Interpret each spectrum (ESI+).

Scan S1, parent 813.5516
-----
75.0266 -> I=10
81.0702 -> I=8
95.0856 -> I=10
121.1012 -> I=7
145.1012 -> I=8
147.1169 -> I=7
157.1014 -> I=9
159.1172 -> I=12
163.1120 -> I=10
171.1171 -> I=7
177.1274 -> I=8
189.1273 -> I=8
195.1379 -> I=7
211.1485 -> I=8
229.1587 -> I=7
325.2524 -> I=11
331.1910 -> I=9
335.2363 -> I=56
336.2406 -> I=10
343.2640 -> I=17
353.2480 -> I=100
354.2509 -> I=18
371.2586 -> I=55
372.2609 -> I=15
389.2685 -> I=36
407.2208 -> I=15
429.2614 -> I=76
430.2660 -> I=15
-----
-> The ion is C48H77O10+. Class: Steroids and steroid derivatives. Retention 252 s.
Annotated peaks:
  429.2614 C26H37O5+
  407.2208 C26H31O4+
  389.2685 C24H37O4+
  371.2586 C24H35O3+
  353.2480 C24H33O2+
  343.2640 C23H35O2+
  335.2363 C24H31O+
  331.1910 C20H27O4+
  325.2524 C23H33O+
  229.1587 C16H21O+
  211.1485 C16H19+
  195.1379 C12H19O2+
  189.1273 C13H17O+
  177.1274 C12H17O+
  171.1171 C13H15+
  163.1120 C11H15O+
  159.1172 C12H15+
  157.1014 C12H13+
  147.1169 C11H15+
  145.1012 C11H13+
  121.1012 C9H13+
  95.0856 C7H11+
  81.0702 C6H9+

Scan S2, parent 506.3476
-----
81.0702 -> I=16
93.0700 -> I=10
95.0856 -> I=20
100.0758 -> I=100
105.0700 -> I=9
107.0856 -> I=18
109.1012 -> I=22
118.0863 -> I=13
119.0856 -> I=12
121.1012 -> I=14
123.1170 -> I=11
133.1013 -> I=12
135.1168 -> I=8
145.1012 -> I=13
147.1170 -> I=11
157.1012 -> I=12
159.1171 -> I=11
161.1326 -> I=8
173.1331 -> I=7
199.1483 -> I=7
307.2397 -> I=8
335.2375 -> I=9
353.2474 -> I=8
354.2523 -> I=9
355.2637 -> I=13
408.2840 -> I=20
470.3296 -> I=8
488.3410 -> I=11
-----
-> Level 3: related to the [M+H]+ ion of a known compound, CC(CCC(=O)NCCCCC(=O)O)C1CCC2C3C(O)CC4CC(O)CCC4(C)C3CCC12C, with +O -H2 (+13.9793 Da). That gives C29H47NO6 ([M+H]+). The formula is firmer than the structure. Retention 231 s.
Annotated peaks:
  199.1483 C15H19+
  173.1331 C13H17+
  161.1326 C12H17+
  159.1171 C12H15+
  157.1012 C12H13+
  147.1170 C11H15+
  145.1012 C11H13+
  135.1168 C10H15+
  133.1013 C10H13+
  123.1170 C9H15+
  121.1012 C9H13+
  119.0856 C9H11+
  118.0863 C5H12NO2+
  109.1012 C8H13+
  107.0856 C8H11+
  105.0700 C8H9+
  100.0758 C5H10NO+
  95.0856 C7H11+
  93.0700 C7H9+
  81.0702 C6H9+

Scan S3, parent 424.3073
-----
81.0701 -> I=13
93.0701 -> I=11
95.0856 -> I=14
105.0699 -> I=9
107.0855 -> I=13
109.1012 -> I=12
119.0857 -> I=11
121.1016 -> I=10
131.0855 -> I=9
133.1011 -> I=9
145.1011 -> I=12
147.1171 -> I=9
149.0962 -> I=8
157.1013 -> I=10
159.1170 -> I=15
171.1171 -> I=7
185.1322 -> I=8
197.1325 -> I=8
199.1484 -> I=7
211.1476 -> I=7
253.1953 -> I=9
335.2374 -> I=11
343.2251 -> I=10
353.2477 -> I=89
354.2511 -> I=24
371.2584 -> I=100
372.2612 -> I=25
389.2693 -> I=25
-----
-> Likely formula C24H38O5 ([M+NH4]+, ion C24H42NO5+). Retention 248 s.
Annotated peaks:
  389.2693 C24H37O4+
  371.2584 C24H35O3+
  353.2477 C24H33O2+
  343.2251 C22H31O3+
  335.2374 C24H31O+
  211.1476 C16H19+
  199.1484 C15H19+
  197.1325 C15H17+
  185.1322 C14H17+
  171.1171 C13H15+
  159.1170 C12H15+
  157.1013 C12H13+
  149.0962 C10H13O+
  147.1171 C11H15+
  145.1011 C11H13+
  133.1011 C10H13+
  131.0855 C10H11+
  121.1016 C9H13+
  119.0857 C9H11+
  109.1012 C8H13+
  107.0855 C8H11+
  105.0699 C8H9+
  95.0856 C7H11+
  93.0701 C7H9+
  81.0701 C6H9+
Structure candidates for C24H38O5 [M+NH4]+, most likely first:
  CC(CCC(=O)O)C1CCC2C3=C(CC(O)C21C)C1(C)CCC(O)CC1CC3O: 0.30
  CC(CCC(=O)O)C1CCC2C3CCC4CC(O)CC(=O)C4(C)C3CC(O)C12C: 0.03
  not listed: 0.67

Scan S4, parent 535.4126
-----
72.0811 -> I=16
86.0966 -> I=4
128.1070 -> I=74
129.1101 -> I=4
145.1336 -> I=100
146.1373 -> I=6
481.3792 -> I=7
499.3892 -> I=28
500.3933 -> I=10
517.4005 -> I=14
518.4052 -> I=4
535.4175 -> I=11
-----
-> Likely formula C31H54N2O5 ([M+H]+, ion C31H55N2O5+). Retention 225 s.
Annotated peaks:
  517.4005 C31H53N2O4+
  499.3892 C31H51N2O3+
  481.3792 C31H49N2O2+
  145.1336 C7H17N2O+
  128.1070 C7H14NO+
  86.0966 C5H12N+
  72.0811 C4H10N+
Structure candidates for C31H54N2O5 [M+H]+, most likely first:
  CC(=O)NCCCCCNC(=O)CCC(C)C1CCC2C3C(O)C(O)C4CC(O)CCC4(C)C3CCC12C (in silico): 0.20
  not listed: 0.80

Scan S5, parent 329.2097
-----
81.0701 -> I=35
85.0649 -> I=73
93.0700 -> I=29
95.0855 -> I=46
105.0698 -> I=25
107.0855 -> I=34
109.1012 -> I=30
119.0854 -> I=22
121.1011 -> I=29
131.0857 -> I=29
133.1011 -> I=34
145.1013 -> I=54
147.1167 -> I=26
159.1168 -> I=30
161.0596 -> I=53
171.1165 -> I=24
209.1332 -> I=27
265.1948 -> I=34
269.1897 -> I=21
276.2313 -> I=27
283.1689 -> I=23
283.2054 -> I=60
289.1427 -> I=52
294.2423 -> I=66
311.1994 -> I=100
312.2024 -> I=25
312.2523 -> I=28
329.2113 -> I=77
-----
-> The ion is C21H29O3+. Retention 224 s.
Annotated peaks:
  329.2113 C21H29O3+ (precursor)
  311.1994 C21H27O2+
  283.2054 C20H27O+
  283.1689 C19H23O2+
  269.1897 C19H25O+
  265.1948 C20H25+
  209.1332 C16H17+
  171.1165 C13H15+
  161.0596 C10H9O2+
  159.1168 C12H15+
  147.1167 C11H15+
  145.1013 C11H13+
  133.1011 C10H13+
  131.0857 C10H11+
  121.1011 C9H13+
  119.0854 C9H11+
  109.1012 C8H13+
  107.0855 C8H11+
  105.0698 C8H9+
  95.0855 C7H11+
  93.0700 C7H9+
  85.0649 C5H9O+
  81.0701 C6H9+

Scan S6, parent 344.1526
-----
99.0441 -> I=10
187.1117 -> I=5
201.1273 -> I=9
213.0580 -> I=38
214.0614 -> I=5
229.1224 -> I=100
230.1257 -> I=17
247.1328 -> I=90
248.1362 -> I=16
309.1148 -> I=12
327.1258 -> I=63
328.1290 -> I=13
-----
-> Likely formula C16H22O5S ([M+NH4]+, ion C16H26NO5S+). Retention 212 s.
Annotated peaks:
  327.1258 C16H23O5S+
  309.1148 C16H21O4S+
  247.1328 C15H19O3+
  229.1224 C15H17O2+
  213.0580 C10H13O3S+
  201.1273 C14H17O+
  187.1117 C13H15O+
  99.0441 C5H7O2+

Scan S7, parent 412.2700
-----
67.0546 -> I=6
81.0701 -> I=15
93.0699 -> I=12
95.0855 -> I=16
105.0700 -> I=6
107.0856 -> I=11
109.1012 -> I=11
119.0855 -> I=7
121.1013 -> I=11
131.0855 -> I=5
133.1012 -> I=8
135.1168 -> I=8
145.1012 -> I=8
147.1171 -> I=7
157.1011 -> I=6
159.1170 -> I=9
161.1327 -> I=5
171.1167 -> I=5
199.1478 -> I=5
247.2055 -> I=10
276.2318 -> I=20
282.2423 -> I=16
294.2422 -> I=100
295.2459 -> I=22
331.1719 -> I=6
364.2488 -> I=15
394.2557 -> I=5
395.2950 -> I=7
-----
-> The ion is C22H38NO6+. Retention 249 s.
Annotated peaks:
  364.2488 C21H34NO4+
  294.2422 C18H32NO2+
  282.2423 C17H32NO2+
  276.2318 C18H30NO+
  247.2055 C17H27O+
  199.1478 C15H19+
  171.1167 C13H15+
  161.1327 C12H17+
  159.1170 C12H15+
  157.1011 C12H13+
  147.1171 C11H15+
  145.1012 C11H13+
  135.1168 C10H15+
  133.1012 C10H13+
  131.0855 C10H11+
  121.1013 C9H13+
  119.0855 C9H11+
  109.1012 C8H13+
  107.0856 C8H11+
  105.0700 C8H9+
  95.0855 C7H11+
  93.0699 C7H9+
  81.0701 C6H9+
  67.0546 C5H7+

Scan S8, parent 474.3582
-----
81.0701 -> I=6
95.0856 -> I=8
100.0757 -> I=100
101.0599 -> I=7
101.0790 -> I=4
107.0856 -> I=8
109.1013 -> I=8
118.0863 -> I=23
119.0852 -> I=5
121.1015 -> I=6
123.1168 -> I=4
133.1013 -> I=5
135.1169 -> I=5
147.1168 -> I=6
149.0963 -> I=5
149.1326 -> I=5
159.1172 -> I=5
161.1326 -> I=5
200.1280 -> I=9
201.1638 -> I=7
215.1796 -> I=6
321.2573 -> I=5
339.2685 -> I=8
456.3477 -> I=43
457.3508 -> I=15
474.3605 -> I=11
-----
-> The ion is C29H48NO4+. Retention 260 s.
Annotated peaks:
  474.3605 C29H48NO4+ (precursor)
  456.3477 C29H46NO3+
  339.2685 C24H35O+
  215.1796 C16H23+
  201.1638 C15H21+
  200.1280 C10H18NO3+
  161.1326 C12H17+
  159.1172 C12H15+
  149.1326 C11H17+
  149.0963 C10H13O+
  147.1168 C11H15+
  135.1169 C10H15+
  133.1013 C10H13+
  123.1168 C9H15+
  121.1015 C9H13+
  119.0852 C9H11+
  118.0863 C5H12NO2+
  109.1013 C8H13+
  107.0856 C8H11+
  101.0599 C5H9O2+
  100.0757 C5H10NO+
  95.0856 C7H11+
  81.0701 C6H9+

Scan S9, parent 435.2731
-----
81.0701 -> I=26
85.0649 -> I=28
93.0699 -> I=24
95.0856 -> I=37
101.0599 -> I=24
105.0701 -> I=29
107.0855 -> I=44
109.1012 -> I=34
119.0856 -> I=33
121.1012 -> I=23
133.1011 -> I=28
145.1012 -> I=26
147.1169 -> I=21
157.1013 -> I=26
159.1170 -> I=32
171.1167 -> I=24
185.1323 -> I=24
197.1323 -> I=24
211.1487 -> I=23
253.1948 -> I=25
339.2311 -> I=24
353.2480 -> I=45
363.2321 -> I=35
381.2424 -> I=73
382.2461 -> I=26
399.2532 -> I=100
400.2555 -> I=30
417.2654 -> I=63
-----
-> Likely formula C25H38O6 ([M+H]+, ion C25H39O6+). Retention 215 s.
Annotated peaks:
  417.2654 C25H37O5+
  399.2532 C25H35O4+
  381.2424 C25H33O3+
  363.2321 C25H31O2+
  353.2480 C24H33O2+
  339.2311 C23H31O2+
  253.1948 C19H25+
  211.1487 C16H19+
  197.1323 C15H17+
  185.1323 C14H17+
  171.1167 C13H15+
  159.1170 C12H15+
  157.1013 C12H13+
  147.1169 C11H15+
  145.1012 C11H13+
  133.1011 C10H13+
  121.1012 C9H13+
  119.0856 C9H11+
  109.1012 C8H13+
  107.0855 C8H11+
  105.0701 C8H9+
  101.0599 C5H9O2+
  95.0856 C7H11+
  93.0699 C7H9+
  85.0649 C5H9O+
  81.0701 C6H9+

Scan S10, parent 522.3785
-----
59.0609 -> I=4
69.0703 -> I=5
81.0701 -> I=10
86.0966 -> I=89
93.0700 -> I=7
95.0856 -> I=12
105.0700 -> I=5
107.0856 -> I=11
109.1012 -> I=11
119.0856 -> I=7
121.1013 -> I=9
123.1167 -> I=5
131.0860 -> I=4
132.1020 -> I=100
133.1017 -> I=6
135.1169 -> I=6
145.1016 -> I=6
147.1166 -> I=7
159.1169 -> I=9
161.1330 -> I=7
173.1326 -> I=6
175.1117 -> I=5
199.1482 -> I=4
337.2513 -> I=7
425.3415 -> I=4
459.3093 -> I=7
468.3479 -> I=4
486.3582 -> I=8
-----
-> Likely formula C30H51NO6 ([M+H]+, ion C30H52NO6+). Retention 259 s.
Annotated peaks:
  486.3582 C30H48NO4+
  468.3479 C30H46NO3+
  459.3093 C28H43O5+
  425.3415 C29H45O2+
  199.1482 C15H19+
  175.1117 C12H15O+
  173.1326 C13H17+
  161.1330 C12H17+
  159.1169 C12H15+
  147.1166 C11H15+
  145.1016 C11H13+
  135.1169 C10H15+
  133.1017 C10H13+
  132.1020 C6H14NO2+
  131.0860 C10H11+
  123.1167 C9H15+
  121.1013 C9H13+
  119.0856 C9H11+
  109.1012 C8H13+
  107.0856 C8H11+
  105.0700 C8H9+
  95.0856 C7H11+
  93.0700 C7H9+
  86.0966 C5H12N+
  81.0701 C6H9+
  69.0703 C5H9+

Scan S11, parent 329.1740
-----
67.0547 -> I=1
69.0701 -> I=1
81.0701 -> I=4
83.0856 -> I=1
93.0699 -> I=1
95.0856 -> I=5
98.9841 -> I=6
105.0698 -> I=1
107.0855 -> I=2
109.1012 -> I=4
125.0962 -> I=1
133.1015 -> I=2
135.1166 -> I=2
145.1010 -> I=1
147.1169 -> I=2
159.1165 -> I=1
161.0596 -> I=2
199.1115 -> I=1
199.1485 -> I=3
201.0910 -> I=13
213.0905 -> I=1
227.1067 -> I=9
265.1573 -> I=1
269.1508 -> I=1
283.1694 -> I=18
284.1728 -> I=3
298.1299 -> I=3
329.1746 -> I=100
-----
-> Likely formula C20H24O4 ([M+H]+, ion C20H25O4+). Retention 261 s.
Annotated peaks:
  329.1746 C20H25O4+ (precursor)
  283.1694 C19H23O2+
  265.1573 C19H21O+
  227.1067 C15H15O2+
  213.0905 C14H13O2+
  201.0910 C13H13O2+
  199.1485 C15H19+
  199.1115 C14H15O+
  161.0596 C10H9O2+
  159.1165 C12H15+
  147.1169 C11H15+
  145.1010 C11H13+
  135.1166 C10H15+
  133.1015 C10H13+
  125.0962 C8H13O+
  109.1012 C8H13+
  107.0855 C8H11+
  105.0698 C8H9+
  95.0856 C7H11+
  93.0699 C7H9+
  83.0856 C6H11+
  81.0701 C6H9+
  69.0701 C5H9+
  67.0547 C5H7+
Structure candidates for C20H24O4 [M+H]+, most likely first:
  CC1(C(=O)O)CCCC2(C)C3=C(CCC12)C(=O)c1occc1CC3: 0.30
  CC1OC(=O)c2cc3c(cc21)CCC1C(C)(C(=O)O)CCCC31C: 0.09
  not listed: 0.61

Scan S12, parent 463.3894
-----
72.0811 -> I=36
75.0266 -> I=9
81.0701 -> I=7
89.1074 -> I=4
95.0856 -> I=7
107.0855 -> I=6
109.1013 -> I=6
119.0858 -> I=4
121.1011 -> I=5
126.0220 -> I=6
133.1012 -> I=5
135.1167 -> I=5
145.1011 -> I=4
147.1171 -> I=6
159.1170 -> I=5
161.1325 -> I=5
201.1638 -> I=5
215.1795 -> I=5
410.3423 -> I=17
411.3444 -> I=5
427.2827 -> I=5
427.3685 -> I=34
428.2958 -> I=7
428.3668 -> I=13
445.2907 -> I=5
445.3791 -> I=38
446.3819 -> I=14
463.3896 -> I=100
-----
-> Likely formula C28H50N2O3 ([M+H]+, ion C28H51N2O3+). Class: Steroids and steroid derivatives. Retention 235 s.
Annotated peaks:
  463.3896 C28H51N2O3+ (precursor)
  445.3791 C28H49N2O2+
  427.3685 C28H47N2O+
  410.3423 C28H44NO+
  215.1795 C16H23+
  201.1638 C15H21+
  161.1325 C12H17+
  159.1170 C12H15+
  147.1171 C11H15+
  145.1011 C11H13+
  135.1167 C10H15+
  133.1012 C10H13+
  121.1011 C9H13+
  119.0858 C9H11+
  109.1013 C8H13+
  107.0855 C8H11+
  95.0856 C7H11+
  89.1074 C4H13N2+
  81.0701 C6H9+
  72.0811 C4H10N+

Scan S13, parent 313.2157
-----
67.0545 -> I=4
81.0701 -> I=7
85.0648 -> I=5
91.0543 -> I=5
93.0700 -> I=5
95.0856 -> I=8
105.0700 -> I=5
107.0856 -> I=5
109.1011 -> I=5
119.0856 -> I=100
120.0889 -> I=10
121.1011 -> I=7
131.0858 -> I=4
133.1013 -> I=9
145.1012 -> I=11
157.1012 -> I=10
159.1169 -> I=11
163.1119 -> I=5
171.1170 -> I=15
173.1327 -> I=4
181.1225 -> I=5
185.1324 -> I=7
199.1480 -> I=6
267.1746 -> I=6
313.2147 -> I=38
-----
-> Ion formula probably C21H29O2+. Retention 223 s.
Annotated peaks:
  313.2147 C21H29O2+ (precursor)
  267.1746 C19H23O+
  199.1480 C15H19+
  185.1324 C14H17+
  181.1225 C11H17O2+
  173.1327 C13H17+
  171.1170 C13H15+
  163.1119 C11H15O+
  159.1169 C12H15+
  157.1012 C12H13+
  145.1012 C11H13+
  133.1013 C10H13+
  131.0858 C10H11+
  121.1011 C9H13+
  119.0856 C9H11+
  109.1011 C8H13+
  107.0856 C8H11+
  105.0700 C8H9+
  95.0856 C7H11+
  93.0700 C7H9+
  91.0543 C7H7+
  85.0648 C5H9O+
  81.0701 C6H9+
  67.0545 C5H7+

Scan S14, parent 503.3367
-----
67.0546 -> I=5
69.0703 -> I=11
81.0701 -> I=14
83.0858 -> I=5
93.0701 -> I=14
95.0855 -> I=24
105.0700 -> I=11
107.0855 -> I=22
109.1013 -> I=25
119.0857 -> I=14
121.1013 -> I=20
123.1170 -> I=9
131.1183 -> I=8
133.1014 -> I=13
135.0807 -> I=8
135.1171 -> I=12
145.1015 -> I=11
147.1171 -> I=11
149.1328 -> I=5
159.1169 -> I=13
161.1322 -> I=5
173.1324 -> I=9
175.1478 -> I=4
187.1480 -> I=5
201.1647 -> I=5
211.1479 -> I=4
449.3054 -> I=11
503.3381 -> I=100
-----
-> The ion is C30H47O6+. Retention 261 s.
Annotated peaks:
  503.3381 C30H47O6+ (precursor)
  449.3054 C30H41O3+
  211.1479 C16H19+
  201.1647 C15H21+
  187.1480 C14H19+
  175.1478 C13H19+
  173.1324 C13H17+
  161.1322 C12H17+
  159.1169 C12H15+
  149.1328 C11H17+
  147.1171 C11H15+
  145.1015 C11H13+
  135.1171 C10H15+
  135.0807 C9H11O+
  133.1014 C10H13+
  123.1170 C9H15+
  121.1013 C9H13+
  119.0857 C9H11+
  109.1013 C8H13+
  107.0855 C8H11+
  105.0700 C8H9+
  95.0855 C7H11+
  93.0701 C7H9+
  83.0858 C6H11+
  81.0701 C6H9+
  69.0703 C5H9+
  67.0546 C5H7+

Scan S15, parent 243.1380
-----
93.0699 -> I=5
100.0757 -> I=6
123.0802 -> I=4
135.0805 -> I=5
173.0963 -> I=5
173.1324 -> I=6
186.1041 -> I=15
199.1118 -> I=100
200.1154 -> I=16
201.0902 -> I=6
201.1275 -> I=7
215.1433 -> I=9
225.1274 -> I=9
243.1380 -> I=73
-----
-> The ion is C16H19O2+. Retention 228 s.
Annotated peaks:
  243.1380 C16H19O2+ (precursor)
  225.1274 C16H17O+
  215.1433 C15H19O+
  201.1275 C14H17O+
  201.0902 C13H13O2+
  199.1118 C14H15O+
  186.1041 C13H14O+•
  173.1324 C13H17+
  173.0963 C12H13O+
  135.0805 C9H11O+
  123.0802 C8H11O+
  93.0699 C7H9+

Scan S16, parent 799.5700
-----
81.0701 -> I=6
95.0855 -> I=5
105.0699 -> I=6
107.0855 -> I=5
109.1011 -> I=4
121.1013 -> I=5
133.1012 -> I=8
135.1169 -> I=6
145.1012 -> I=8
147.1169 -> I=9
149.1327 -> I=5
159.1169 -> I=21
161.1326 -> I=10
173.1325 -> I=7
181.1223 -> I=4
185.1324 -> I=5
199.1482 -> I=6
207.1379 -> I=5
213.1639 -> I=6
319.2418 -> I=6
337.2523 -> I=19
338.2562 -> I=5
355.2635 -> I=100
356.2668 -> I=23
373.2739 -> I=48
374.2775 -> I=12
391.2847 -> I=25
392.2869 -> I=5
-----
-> The ion is C48H79O9+. This ion alone may not settle the call. Retention 245 s.
Annotated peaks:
  391.2847 C24H39O4+
  373.2739 C24H37O3+
  355.2635 C24H35O2+
  337.2523 C24H33O+
  319.2418 C24H31+
  213.1639 C16H21+
  207.1379 C13H19O2+
  199.1482 C15H19+
  185.1324 C14H17+
  181.1223 C11H17O2+
  173.1325 C13H17+
  161.1326 C12H17+
  159.1169 C12H15+
  149.1327 C11H17+
  147.1169 C11H15+
  145.1012 C11H13+
  135.1169 C10H15+
  133.1012 C10H13+
  121.1013 C9H13+
  109.1011 C8H13+
  107.0855 C8H11+
  105.0699 C8H9+
  95.0855 C7H11+
  81.0701 C6H9+

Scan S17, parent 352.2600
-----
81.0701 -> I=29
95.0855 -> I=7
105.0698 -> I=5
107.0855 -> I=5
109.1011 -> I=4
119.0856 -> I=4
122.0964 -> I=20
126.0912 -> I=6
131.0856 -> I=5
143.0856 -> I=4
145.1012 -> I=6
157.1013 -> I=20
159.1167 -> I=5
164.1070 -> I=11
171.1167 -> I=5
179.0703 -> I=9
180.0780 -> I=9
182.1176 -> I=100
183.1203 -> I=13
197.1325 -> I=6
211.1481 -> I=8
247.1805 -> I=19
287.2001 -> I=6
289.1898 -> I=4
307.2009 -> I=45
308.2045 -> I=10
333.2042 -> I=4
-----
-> Ion formula probably C19H34N3O3+. Retention 211 s.
Annotated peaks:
  307.2009 C17H27N2O3+
  289.1898 C17H25N2O2+
  247.1805 C15H23N2O+
  211.1481 C16H19+
  182.1176 C10H16NO2+
  179.0703 C10H11O3+
  171.1167 C13H15+
  164.1070 C10H14NO+
  159.1167 C12H15+
  157.1013 C12H13+
  145.1012 C11H13+
  143.0856 C11H11+
  131.0856 C10H11+
  126.0912 C7H12NO+
  122.0964 C8H12N+
  119.0856 C9H11+
  109.1011 C8H13+
  107.0855 C8H11+
  105.0698 C8H9+
  95.0855 C7H11+
  81.0701 C6H9+

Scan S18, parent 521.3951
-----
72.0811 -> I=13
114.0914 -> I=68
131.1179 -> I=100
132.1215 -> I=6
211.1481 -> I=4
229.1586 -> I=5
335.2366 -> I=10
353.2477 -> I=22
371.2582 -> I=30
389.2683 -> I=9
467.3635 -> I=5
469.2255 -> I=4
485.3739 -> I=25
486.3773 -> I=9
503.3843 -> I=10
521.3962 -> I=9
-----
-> Likely formula C30H52N2O5 ([M+H]+, ion C30H53N2O5+). Class: Steroids and steroid derivatives. Retention 216 s.
Annotated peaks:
  521.3962 C30H53N2O5+ (precursor)
  503.3843 C30H51N2O4+
  485.3739 C30H49N2O3+
  467.3635 C30H47N2O2+
  389.2683 C24H37O4+
  229.1586 C16H21O+
  211.1481 C16H19+
  131.1179 C6H15N2O+
  114.0914 C6H12NO+
  72.0811 C4H10N+

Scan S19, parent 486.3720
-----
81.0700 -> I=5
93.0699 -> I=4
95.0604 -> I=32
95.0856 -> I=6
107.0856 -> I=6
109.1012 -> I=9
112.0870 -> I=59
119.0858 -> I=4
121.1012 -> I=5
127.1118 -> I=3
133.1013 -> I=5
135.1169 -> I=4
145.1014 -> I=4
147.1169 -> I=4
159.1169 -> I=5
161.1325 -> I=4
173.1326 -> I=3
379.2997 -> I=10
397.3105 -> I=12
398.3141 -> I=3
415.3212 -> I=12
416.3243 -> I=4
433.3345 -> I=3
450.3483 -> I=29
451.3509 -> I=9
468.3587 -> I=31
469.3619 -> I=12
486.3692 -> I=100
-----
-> Likely formula C29H47N3O3 ([M+H]+, ion C29H48N3O3+). Class: Steroids and steroid derivatives. Retention 235 s.
Annotated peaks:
  486.3692 C29H48N3O3+ (precursor)
  468.3587 C29H46N3O2+
  450.3483 C29H44N3O+
  415.3212 C27H43O3+
  397.3105 C27H41O2+
  379.2997 C27H39O+
  173.1326 C13H17+
  161.1325 C12H17+
  159.1169 C12H15+
  147.1169 C11H15+
  145.1014 C11H13+
  135.1169 C10H15+
  133.1013 C10H13+
  127.1118 C8H15O+
  121.1012 C9H13+
  119.0858 C9H11+
  112.0870 C5H10N3+
  109.1012 C8H13+
  107.0856 C8H11+
  95.0856 C7H11+
  95.0604 C5H7N2+
  93.0699 C7H9+
  81.0700 C6H9+
Structure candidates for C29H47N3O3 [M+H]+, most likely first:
  CC(CCC(=O)NCCc1cnc[nH]1)C1CCC2C3CC(O)C4CC(O)CCC4(C)C3CCC12C (in silico): 0.10
  not listed: 0.90

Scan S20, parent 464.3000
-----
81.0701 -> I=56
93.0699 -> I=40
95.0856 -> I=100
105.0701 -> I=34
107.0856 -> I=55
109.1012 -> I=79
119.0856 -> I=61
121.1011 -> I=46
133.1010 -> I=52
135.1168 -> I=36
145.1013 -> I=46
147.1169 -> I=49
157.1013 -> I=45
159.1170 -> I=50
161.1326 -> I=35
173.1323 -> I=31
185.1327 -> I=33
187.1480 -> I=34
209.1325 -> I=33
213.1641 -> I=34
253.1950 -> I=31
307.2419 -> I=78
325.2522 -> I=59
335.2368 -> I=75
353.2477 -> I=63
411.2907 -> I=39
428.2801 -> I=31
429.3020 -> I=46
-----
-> Likely formula C26H41NO6 ([M+H]+, ion C26H42NO6+). Class: Steroids and steroid derivatives. Retention 216 s.
Annotated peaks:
  428.2801 C26H38NO4+
  353.2477 C24H33O2+
  335.2368 C24H31O+
  325.2522 C23H33O+
  307.2419 C23H31+
  253.1950 C19H25+
  213.1641 C16H21+
  209.1325 C16H17+
  187.1480 C14H19+
  185.1327 C14H17+
  173.1323 C13H17+
  161.1326 C12H17+
  159.1170 C12H15+
  157.1013 C12H13+
  147.1169 C11H15+
  145.1013 C11H13+
  135.1168 C10H15+
  133.1010 C10H13+
  121.1011 C9H13+
  119.0856 C9H11+
  109.1012 C8H13+
  107.0856 C8H11+
  105.0701 C8H9+
  95.0856 C7H11+
  93.0699 C7H9+
  81.0701 C6H9+
Structure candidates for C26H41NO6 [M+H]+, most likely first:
  CC(=CCC(=O)NCC(=O)O)C1CCC2C3C(O)C(O)C4CC(O)CCC4(C)C3CCC12C (in silico): 0.11
  not listed: 0.89

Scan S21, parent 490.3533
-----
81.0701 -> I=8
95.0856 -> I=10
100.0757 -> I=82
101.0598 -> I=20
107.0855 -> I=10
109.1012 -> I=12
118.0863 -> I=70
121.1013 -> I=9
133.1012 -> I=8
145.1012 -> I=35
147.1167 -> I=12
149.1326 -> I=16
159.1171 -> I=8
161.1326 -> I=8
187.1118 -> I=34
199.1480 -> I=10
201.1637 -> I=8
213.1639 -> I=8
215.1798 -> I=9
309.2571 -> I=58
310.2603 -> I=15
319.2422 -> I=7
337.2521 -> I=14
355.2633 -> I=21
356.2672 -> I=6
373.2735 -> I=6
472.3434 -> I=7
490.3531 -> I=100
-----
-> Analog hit: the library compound | CC(CCC(=O)OCC(C)(C)N)C1CCC2C3CCC4CC(O)CCC4(C)C3CC(=O)C12C | [M+H]+ | delta +27.9949 | +CO. That gives C29H47NO5 ([M+H]+). The link is tentative. Retention 262 s.
Annotated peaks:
  490.3531 C29H48NO5+ (precursor)
  472.3434 C29H46NO4+
  373.2735 C24H37O3+
  355.2633 C24H35O2+
  309.2571 C23H33+
  215.1798 C16H23+
  213.1639 C16H21+
  201.1637 C15H21+
  199.1480 C15H19+
  187.1118 C13H15O+
  161.1326 C12H17+
  159.1171 C12H15+
  149.1326 C11H17+
  147.1167 C11H15+
  145.1012 C11H13+
  133.1012 C10H13+
  121.1013 C9H13+
  118.0863 C5H12NO2+
  109.1012 C8H13+
  107.0855 C8H11+
  100.0757 C5H10NO+
  95.0856 C7H11+

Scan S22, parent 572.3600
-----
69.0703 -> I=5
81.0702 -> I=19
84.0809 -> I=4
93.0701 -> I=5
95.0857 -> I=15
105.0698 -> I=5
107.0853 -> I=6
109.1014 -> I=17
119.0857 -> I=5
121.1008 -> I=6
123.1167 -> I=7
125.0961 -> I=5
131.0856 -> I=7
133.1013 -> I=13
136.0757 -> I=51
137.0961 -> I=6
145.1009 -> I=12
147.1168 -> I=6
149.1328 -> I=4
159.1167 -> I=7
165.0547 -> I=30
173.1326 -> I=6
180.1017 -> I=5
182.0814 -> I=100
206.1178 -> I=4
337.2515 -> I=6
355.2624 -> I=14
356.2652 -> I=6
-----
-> Likely formula C33H49NO7 ([M+H]+, ion C33H50NO7+). Retention 232 s.
Annotated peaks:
  355.2624 C24H35O2+
  337.2515 C24H33O+
  206.1178 C12H16NO2+
  182.0814 C9H12NO3+
  180.1017 C10H14NO2+
  173.1326 C13H17+
  165.0547 C9H9O3+
  159.1167 C12H15+
  149.1328 C11H17+
  147.1168 C11H15+
  145.1009 C11H13+
  137.0961 C9H13O+
  136.0757 C8H10NO+
  133.1013 C10H13+
  131.0856 C10H11+
  125.0961 C8H13O+
  123.1167 C9H15+
  121.1008 C9H13+
  119.0857 C9H11+
  109.1014 C8H13+
  107.0853 C8H11+
  105.0698 C8H9+
  95.0857 C7H11+
  93.0701 C7H9+
  84.0809 C5H10N+
  81.0702 C6H9+
  69.0703 C5H9+

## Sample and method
Organism or sample type: Rattus norvegicus
Instrument: Q Exactive
This injection: material: feces
Study: ONR RatStudy
